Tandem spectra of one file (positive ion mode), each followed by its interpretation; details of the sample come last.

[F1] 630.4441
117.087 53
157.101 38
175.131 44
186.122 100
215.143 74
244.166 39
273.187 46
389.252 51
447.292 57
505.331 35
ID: No annotation. Elutes at 334 s.

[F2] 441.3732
109.097 13
191.178 13 C14H23+
231.211 16 C17H27+
235.168 20 C15H23O2+
405.350 45 C30H45+
406.354 14
423.363 100 C30H47O+
424.368 29
425.342 12 C29H45O2+
441.370 67 C30H49O2+ precursor
ID: The ion is C30H49O2+. (p = 1.00). Elutes at 330 s.

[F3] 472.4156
128.103 6
382.346 9 C27H44N+
400.357 35 C27H46NO+
401.361 11
411.360 6 C29H47O+
429.373 31 C29H49O2+
430.377 7
454.407 6 C31H52NO+
455.408 4
472.413 100 C31H54NO2+ precursor
ID: Tentative composition C31H54NO2+. (p = 0.58). Elutes at 379 s.

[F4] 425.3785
189.163 13 C14H21+
191.180 15 C14H23+
203.180 16 C15H23+
205.194 35 C15H25+
207.171 9
217.193 13 C16H25+
231.210 9 C17H27+
245.226 14 C18H29+
407.368 34 C30H47+
425.379 100 C30H49O+ precursor
ID: The ion is C30H49O+. Class: Prenol lipids. (p = 1.00). Elutes at 351 s.

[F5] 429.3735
159.115 1 C12H15+
175.109 2 C12H15O+
253.193 1
257.189 1 C18H25O+
271.206 2 C19H27O+
393.353 4 C29H45+
411.363 12 C29H47O+
412.365 2
427.361 2
429.373 100 C29H49O2+ precursor
ID: The ion is C29H49O2+. (p = 1.00). Elutes at 365 s.

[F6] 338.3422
97.097 4
111.112 2
114.088 3
198.182 3
212.202 2 C13H26NO+
254.248 4 C16H32NO+
303.305 6 C22H39+
321.316 21 C22H41O+
322.318 3
338.342 100 C22H44NO+ precursor
ID: Likely formula C22H43NO ([M+H]+, ion C22H44NO+). Class: Fatty Acyls. (p = 0.96). Elutes at 356 s.

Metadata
Organism: Homo sapiens
Instrument: maXis
Study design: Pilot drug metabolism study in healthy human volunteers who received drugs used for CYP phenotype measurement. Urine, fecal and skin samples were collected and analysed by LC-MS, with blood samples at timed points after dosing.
Material: skin
Clinical group: healthy
Project: DrugMetabolism
Tags: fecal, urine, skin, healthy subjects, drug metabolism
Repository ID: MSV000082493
